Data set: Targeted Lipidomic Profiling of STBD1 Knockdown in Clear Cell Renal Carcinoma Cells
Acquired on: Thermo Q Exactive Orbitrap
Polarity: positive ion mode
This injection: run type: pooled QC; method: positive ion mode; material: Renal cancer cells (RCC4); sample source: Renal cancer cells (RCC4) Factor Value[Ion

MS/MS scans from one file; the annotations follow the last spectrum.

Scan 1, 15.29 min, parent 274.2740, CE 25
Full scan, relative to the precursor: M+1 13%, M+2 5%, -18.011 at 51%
ms2 = [(274.2741, 999, "C16H36NO2+ (precursor)"), (256.2643, 30, "C16H34NO+ (H2O lost)"), (88.0761, 22, "C4H10NO+"), (134.0865, 19)]
Scan 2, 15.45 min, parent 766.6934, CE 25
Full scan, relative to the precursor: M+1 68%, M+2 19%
ms2 = [(521.4572, 999, "C33H61O4+"), (549.4880, 738), (495.4414, 663), (102.1283, 562), (467.4100, 542), (493.4276, 308, "C31H57O4+"), (109.1018, 296, "C8H13+"), (95.0863, 282, "C7H11+"), (81.0706, 217, "C6H9+"), (97.1017, 203, "C7H13+"), (85.1018, 151, "C6H13+"), (83.0863, 147, "C6H11+"), (103.1317, 146), (123.1173, 129, "C9H15+"), (121.1017, 125, "C9H13+"), (111.1173, 113, "C8H15+"), (523.4703, 110), (577.5149, 105), (183.1747, 104, "C12H23O+"), (211.2060, 103, "C14H27O+"), (507.4406, 95), (135.1174, 95, "C10H15+"), (521.3858, 94), (237.2210, 90), (137.1325, 89, "C10H17+"), (265.2527, 89), (285.2419, 72), (230.2076, 70), (257.2118, 65, "C15H29O3+"), (313.2784, 64), (306.9722, 54), (269.0497, 53), (514.5443, 50), (270.7166, 49)]
Scan 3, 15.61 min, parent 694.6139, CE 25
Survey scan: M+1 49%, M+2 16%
ms2 = [(153.0912, 999, "C9H13O2+"), (109.1019, 471, "C8H13+"), (219.1381, 469, "C14H19O2+"), (135.0807, 434, "C9H11O+"), (95.0863, 417, "C7H11+"), (205.1223, 368), (191.1067, 367, "C12H15O2+"), (457.3667, 336), (191.1793, 331), (123.1172, 321, "C9H15+"), (81.0707, 291, "C6H9+"), (135.1171, 288, "C10H15+"), (265.2520, 252), (151.0757, 252, "C9H11O2+"), (137.1325, 246, "C10H17+"), (205.1958, 240, "C15H25+"), (149.1329, 236, "C11H17+"), (177.0906, 223), (163.1483, 217, "C12H19+"), (187.1118, 192, "C13H15O+"), (579.5332, 179), (201.1282, 170, "C14H17O+"), (177.1638, 146, "C13H21+"), (247.2429, 126, "C18H31+"), (97.1017, 107, "C7H13+"), (627.1722, 104), (495.2646, 100), (230.8150, 99), (551.3145, 99), (159.1180, 94, "C12H15+"), (548.4766, 93), (496.0504, 89), (165.0915, 87, "C10H13O2+")]
Scan 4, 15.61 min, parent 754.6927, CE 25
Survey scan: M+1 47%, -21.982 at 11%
ms2 = [(509.4570, 999), (495.4434, 647, "C31H59O4+"), (481.4243, 611), (184.0727, 413), (523.4727, 385), (95.0861, 279, "C7H11+"), (537.4858, 276), (81.0705, 240, "C6H9+"), (109.1016, 221, "C8H13+"), (97.1017, 142, "C7H13+"), (123.1173, 108, "C9H15+"), (137.1324, 106, "C10H17+"), (239.2376, 84, "C16H31O+"), (83.0862, 83, "C6H11+"), (621.4076, 80), (441.4287, 70), (407.9892, 68), (211.2046, 66), (437.0549, 60), (343.7558, 59), (97.9487, 56)]
Scan 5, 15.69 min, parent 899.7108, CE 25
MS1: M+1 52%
ms2 = [(899.7097, 999, "C57H96NaO6+ (precursor)"), (571.4716, 98, "C35H64NaO4+"), (351.2294, 60), (617.4564, 58, "C39H62NaO4+"), (95.0861, 54, "C7H11+"), (99.9683, 52), (549.4885, 49), (645.4873, 38, "C41H66NaO4+"), (671.4999, 29), (109.1013, 27, "C8H13+"), (184.0737, 27, "C9H12O4+•"), (643.4739, 23, "C41H64NaO4+"), (83.0861, 22, "C6H11+"), (81.0707, 19, "C6H9+"), (601.5075, 19), (85.1016, 17, "C6H13+"), (623.4985, 14), (547.8357, 14), (885.6290, 13), (610.7206, 13), (93.0705, 13, "C7H9+"), (148.1153, 11), (117.0179, 10, "C4H5O4+")]
Scan 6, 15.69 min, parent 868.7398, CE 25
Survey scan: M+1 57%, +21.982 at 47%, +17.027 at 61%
ms2 = [(523.4731, 999, "C33H63O4+"), (95.0863, 256, "C7H11+"), (595.4697, 176), (81.0706, 156, "C6H9+"), (623.5054, 142, "C41H67O4+"), (109.1018, 132, "C8H13+"), (85.1021, 110, "C6H13+"), (131.0857, 101, "C10H11+"), (311.2377, 78, "C22H31O+"), (123.1173, 75, "C9H15+"), (97.1019, 71, "C7H13+"), (93.0707, 71, "C7H9+"), (83.0866, 69, "C6H11+"), (211.2063, 65, "C14H27O+"), (119.0860, 61, "C9H11+"), (105.0707, 60, "C8H9+"), (239.2363, 56), (117.0704, 52, "C9H9+"), (285.2437, 50, "C17H33O3+"), (157.1018, 49, "C12H13+"), (91.0550, 49, "C7H7+"), (290.8064, 48), (481.4057, 45, "C33H53O2+"), (293.2283, 44, "C22H29+"), (164.1336, 42), (133.1027, 42, "C10H13+"), (185.1332, 41, "C14H17+"), (111.1183, 39)]
Scan 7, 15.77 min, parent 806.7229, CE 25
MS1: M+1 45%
ms2 = [(535.4731, 999, "C34H63O4+"), (521.4565, 280), (547.4716, 274), (561.4909, 258, "C36H65O4+"), (95.0861, 217, "C7H11+"), (121.1016, 209, "C9H13+"), (549.4869, 206), (507.4410, 199), (83.0862, 195, "C6H11+"), (81.0705, 181, "C6H9+"), (123.1171, 173, "C9H15+"), (109.1015, 172, "C8H13+"), (533.4534, 165), (135.1169, 146, "C10H15+"), (97.1016, 136, "C7H13+"), (563.5040, 130), (137.1324, 109, "C10H17+"), (311.2577, 109), (299.2604, 109, "C18H35O3+"), (509.4568, 97), (237.2212, 93), (111.0808, 93, "C7H11O+"), (313.2739, 74), (219.2099, 70), (211.2061, 61, "C14H27O+"), (285.2419, 57), (575.5037, 53), (655.1208, 53), (149.1330, 50, "C11H17+"), (780.6589, 49), (402.2885, 47), (450.4677, 43, "C30H60NO+"), (121.0016, 42)]
Scan 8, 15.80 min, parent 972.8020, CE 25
ms2 = [(625.5183, 999), (81.0707, 674, "C6H9+"), (95.0861, 557, "C7H11+"), (79.0552, 442, "C6H7+"), (121.1013, 412, "C9H13+"), (91.0550, 395, "C7H7+"), (93.0705, 392, "C7H9+"), (117.0701, 390, "C9H9+"), (651.5355, 386), (105.0704, 375, "C8H9+"), (133.1015, 347, "C10H13+"), (119.0860, 332, "C9H11+"), (107.0862, 317, "C8H11+"), (131.0858, 306, "C10H11+"), (159.1169, 296, "C12H15+"), (145.1014, 294, "C11H13+"), (339.2897, 270), (135.1171, 269, "C10H15+"), (109.1017, 269, "C8H13+"), (203.1799, 262, "C15H23+"), (201.1638, 260, "C15H21+"), (699.5327, 224), (173.1326, 219, "C13H17+"), (147.1166, 199, "C11H15+"), (653.5538, 186, "C43H73O4+"), (187.1488, 172, "C14H19+"), (673.5210, 167, "C45H69O4+"), (83.0862, 163, "C6H11+"), (185.1329, 160, "C14H17+"), (129.0703, 159, "C10H9+"), (175.1487, 159, "C13H19+"), (143.0861, 154, "C11H11+"), (123.1173, 146, "C9H15+"), (171.1170, 135, "C13H15+"), (199.1494, 128, "C15H19+"), (213.1646, 127, "C16H21+")]
Scan 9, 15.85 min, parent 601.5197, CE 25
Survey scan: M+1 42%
ms2 = [(601.5195, 999, "C39H69O4+ (precursor)"), (95.0861, 454, "C7H11+"), (81.0707, 440, "C6H9+"), (109.1017, 244, "C8H13+"), (83.0863, 195, "C6H11+"), (97.1019, 167, "C7H13+"), (123.1172, 162, "C9H15+"), (121.1017, 160, "C9H13+"), (135.1171, 142, "C10H15+"), (265.2525, 117), (93.0704, 103, "C7H9+"), (107.0861, 88, "C8H11+"), (263.2368, 81), (149.1329, 81, "C11H17+"), (79.0550, 70, "C6H7+"), (137.1328, 68, "C10H17+"), (111.1171, 65, "C8H15+"), (247.2424, 55, "C18H31+"), (163.1485, 52, "C12H19+"), (161.1323, 41, "C12H17+"), (133.1016, 37, "C10H13+"), (119.0860, 36, "C9H11+"), (175.1486, 36, "C13H19+"), (147.1171, 32, "C11H15+"), (91.0550, 31, "C7H7+"), (165.1639, 30, "C12H21+"), (113.0967, 27, "C7H13O+"), (85.1019, 27, "C6H13+"), (97.0652, 25, "C6H9O+"), (99.0811, 25, "C6H11O+"), (151.1487, 24, "C11H19+"), (177.1641, 23, "C13H21+"), (105.0704, 22, "C8H9+"), (153.1272, 21, "C10H17O+"), (319.2633, 20), (245.2275, 19, "C18H29+")]
Scan 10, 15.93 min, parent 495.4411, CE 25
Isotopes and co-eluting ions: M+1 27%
ms2 = [(495.4409, 999, "C31H59O4+ (precursor)"), (95.0861, 416, "C7H11+"), (109.1018, 325, "C8H13+"), (85.1018, 311, "C6H13+"), (211.2060, 220, "C14H27O+"), (83.0861, 210, "C6H11+"), (81.0706, 207, "C6H9+"), (183.1746, 153, "C12H23O+"), (111.1174, 141, "C8H15+"), (123.1175, 120, "C9H15+"), (230.0445, 95), (413.0139, 87), (97.1019, 80, "C7H13+"), (373.0751, 80)]
Scan 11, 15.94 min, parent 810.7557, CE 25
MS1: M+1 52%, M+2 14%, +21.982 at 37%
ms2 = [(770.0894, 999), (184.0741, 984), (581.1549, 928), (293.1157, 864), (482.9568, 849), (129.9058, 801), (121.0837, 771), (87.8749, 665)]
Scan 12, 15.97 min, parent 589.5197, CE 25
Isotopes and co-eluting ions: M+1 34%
ms2 = [(589.5190, 999, "C38H69O4+ (precursor)"), (95.0863, 300, "C7H11+"), (97.1019, 244, "C7H13+"), (81.0707, 235, "C6H9+"), (121.1016, 198, "C9H13+"), (109.1016, 179, "C8H13+"), (83.0861, 162, "C6H11+"), (135.1169, 160, "C10H15+"), (123.1174, 136, "C9H15+"), (251.2379, 91, "C17H31O+"), (149.1332, 90, "C11H17+"), (427.4749, 84), (244.0512, 75), (93.0705, 73, "C7H9+"), (241.7424, 68), (101.1384, 66), (111.1172, 64, "C8H15+")]
Scan 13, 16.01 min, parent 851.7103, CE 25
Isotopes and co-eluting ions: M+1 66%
ms2 = [(851.7103, 999, "C53H96NaO6+ (precursor)"), (597.4863, 49, "C37H66NaO4+"), (569.4562, 45, "C35H62NaO4+"), (571.4700, 38), (623.5024, 31, "C39H68NaO4+"), (549.4859, 29), (547.4720, 26, "C33H64NaO4+"), (595.4734, 22, "C37H64NaO4+"), (95.0861, 22, "C7H11+"), (575.5021, 22, "C35H68NaO4+"), (601.5214, 17), (97.1018, 15, "C7H13+"), (573.4894, 14), (81.0706, 14, "C6H9+"), (212.9320, 12), (123.1174, 10, "C9H15+"), (83.0863, 10, "C6H11+"), (109.1017, 10, "C8H13+"), (121.1015, 10, "C9H13+"), (135.1174, 8, "C10H15+")]
Scan 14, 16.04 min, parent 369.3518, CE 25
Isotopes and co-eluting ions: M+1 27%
ms2 = [(369.3517, 999, "C27H45+ (precursor)"), (161.1327, 305, "C12H17+"), (147.1170, 212, "C11H15+"), (135.1172, 204, "C10H15+"), (95.0862, 183, "C7H11+"), (175.1485, 157, "C13H19+"), (109.1016, 140, "C8H13+"), (149.1325, 124, "C11H17+"), (81.0706, 111, "C6H9+"), (215.1795, 92, "C16H23+"), (189.1639, 75, "C14H21+"), (259.2420, 75), (257.2263, 73), (123.1172, 67, "C9H15+"), (83.0863, 66, "C6H11+"), (121.1015, 65, "C9H13+"), (133.1016, 65, "C10H13+"), (97.1019, 64, "C7H13+"), (243.2109, 63), (203.1797, 58, "C15H23+"), (111.1174, 55, "C8H15+"), (287.2729, 55), (163.1481, 54, "C12H19+"), (233.2260, 54), (219.2107, 48), (201.1631, 46), (107.0860, 44, "C8H11+"), (105.0703, 42, "C8H9+"), (229.1950, 40), (205.1956, 40, "C15H25+"), (273.2584, 35, "C20H33+ (C7H12 lost)"), (93.0704, 34, "C7H9+"), (151.1483, 32, "C11H19+"), (137.1327, 32, "C10H17+"), (217.1954, 32, "C16H25+"), (247.2423, 30, "C18H31+")]
Scan 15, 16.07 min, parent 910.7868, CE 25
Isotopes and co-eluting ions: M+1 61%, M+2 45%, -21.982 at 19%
ms2 = [(563.5048, 999, "C36H67O4+"), (95.0863, 891, "C7H11+"), (81.0707, 754, "C6H9+"), (589.5225, 662, "C38H69O4+"), (625.5175, 600), (611.5018, 536), (83.0862, 525, "C6H11+"), (109.1017, 480, "C8H13+"), (637.5200, 455, "C42H69O4+"), (119.0860, 411, "C9H11+"), (93.0703, 369, "C7H9+"), (651.5296, 351), (91.0549, 349, "C7H7+"), (121.1015, 344, "C9H13+"), (97.1016, 334, "C7H13+"), (107.0859, 333, "C8H11+"), (131.0860, 331, "C10H11+"), (203.1801, 330, "C15H23+"), (135.1170, 325, "C10H15+"), (133.1016, 317, "C10H13+"), (85.1019, 299, "C6H13+"), (159.1174, 295, "C12H15+"), (339.2901, 288, "C21H39O3+"), (577.5187, 284), (123.1173, 244, "C9H15+"), (325.2739, 238), (145.1013, 237, "C11H13+"), (313.2498, 227), (265.2528, 224), (117.0704, 221, "C9H9+"), (149.1326, 210, "C11H17+"), (189.1642, 199, "C14H21+"), (295.2417, 186), (287.2389, 186, "C20H31O+"), (185.1330, 185, "C14H17+"), (105.0702, 185, "C8H9+")]
Scan 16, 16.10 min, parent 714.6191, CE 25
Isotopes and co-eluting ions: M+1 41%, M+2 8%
ms2 = [(369.3529, 999, "C27H45+"), (147.1174, 175, "C11H15+"), (135.1168, 150, "C10H15+"), (660.5908, 147), (108.9952, 123)]
Scan 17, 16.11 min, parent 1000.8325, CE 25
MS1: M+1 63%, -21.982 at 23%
ms2 = [(95.0863, 999, "C7H11+"), (81.0707, 940, "C6H9+"), (625.5209, 847, "C41H69O4+"), (91.0549, 761, "C7H7+"), (653.5464, 730), (131.0857, 608, "C10H11+"), (109.1018, 604, "C8H13+"), (119.0859, 600, "C9H11+"), (93.0706, 597, "C7H9+"), (107.0861, 562, "C8H11+"), (121.1017, 552, "C9H13+"), (679.5657, 534), (105.0704, 532, "C8H9+"), (135.1171, 514, "C10H15+"), (203.1796, 491, "C15H23+"), (133.1016, 462, "C10H13+"), (727.5632, 448), (117.0705, 431, "C9H9+"), (79.0549, 417, "C6H7+"), (83.0862, 417, "C6H11+"), (145.1014, 410, "C11H13+"), (201.1640, 400, "C15H21+"), (123.1172, 395, "C9H15+"), (159.1167, 329, "C12H15+"), (161.1324, 322, "C12H17+"), (701.5476, 314), (97.1016, 313, "C7H13+"), (143.0856, 310, "C11H11+"), (187.1483, 273, "C14H19+"), (341.2835, 251), (173.1324, 245, "C13H17+"), (171.1171, 242, "C13H15+"), (147.1163, 241), (185.1330, 228, "C14H17+"), (269.2262, 226), (175.1486, 219, "C13H19+")]
Scan 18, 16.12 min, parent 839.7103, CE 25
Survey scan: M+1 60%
ms2 = [(839.7106, 999, "C52H96NaO6+ (precursor)"), (557.4565, 43, "C34H62NaO4+"), (535.4732, 33), (611.4994, 31), (571.4724, 31, "C35H64NaO4+"), (585.4891, 29), (549.4880, 29, "C33H66NaO4+"), (95.0863, 21, "C7H11+"), (583.4716, 20, "C36H64NaO4+"), (563.5064, 19, "C36H67O4+"), (81.0706, 16, "C6H9+"), (597.4847, 14), (561.4885, 14, "C34H66NaO4+"), (109.1018, 13, "C8H13+"), (97.1020, 12, "C7H13+"), (589.5168, 12), (121.1022, 8, "C9H13+"), (83.0865, 7, "C6H11+"), (291.2285, 7), (111.1175, 7, "C8H15+"), (135.1173, 7, "C10H15+"), (360.4473, 6), (332.0560, 6), (137.1330, 6, "C10H17+"), (212.7742, 6), (97.8835, 5)]

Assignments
1 (274.2740): Composition C16H36NO2+; not identified further.
Chance of each structure: Palmitic acid, CCCCCCCCCCCCCCCC(=O)O as [M+NH4]+ 30%; Lauryldiethanolamine, CCCCCCCCCCCCN(CCO)CCO as [M+H]+ 8%; not listed 62%
2 (766.6934): Composition C47H92NO6+; not identified further. Likely class: Glycerolipids.
3 (694.6139): Ion C46H80NO3+, likely [M+NH4]+ of C46H76O3; structure open. Likely class: Prenol lipids.
Chance of each structure for C46H76O3 [M+NH4]+: CCCCCCCCCCCCCCCCCC(=O)Oc1cc2c(c(C)c1C)OC(C)(CCC=C(C)CCC=C(C)CCC=C(C)C)CC2 (in silico) 11%; not listed 89%
4 (754.6927): Level 3: TG 43:0 | C46H88O6 | [M+NH4]+. Only the total of carbons and double bonds is known.
5 (899.7108): Ion formula probably C57H96NaO6+.
6 (868.7398): Ion formula probably C55H98NO6+.
7 (806.7229): triacylglycerol; TG 47:2; C50H92O6; [M+NH4]+. Only the total of carbons and double bonds is known.
8 (972.8020): [M+NH4]+ of TG 60:10, C63H102O6 (rule-based lipid annotation).
9 (601.5197): Composition C39H69O4+; not identified further. Likely class: Glycerolipids.
10 (495.4411): Ion formula probably C31H59O4+.
11 (810.7557): Not annotated.
12 (589.5197): Composition C38H69O4+; not identified further. Likely class: Glycerolipids.
13 (851.7103): Ion C53H96NaO6+, likely [M+Na]+ of C53H96O6; structure open.
14 (369.3518): Composition C27H45+; not identified further. Likely class: Steroids and steroid derivatives. May be an in-source fragment. Possibly an in-source product of 16.
15 (910.7868): Ion C58H104NO6+, likely [M+NH4]+ of C58H100O6; structure open. Likely class: Glycerolipids.
16 (714.6191): CE 22:6, C49H76O2, [M+NH4]+; cholesteryl ester by its class-specific fragments. The chain is known only by its carbons and double bonds.
17 (1000.8325): Ion formula probably C65H110NO6+.
18 (839.7103): Ion C52H96NaO6+, likely [M+Na]+ of C52H96O6; structure open. Likely class: Glycerolipids.
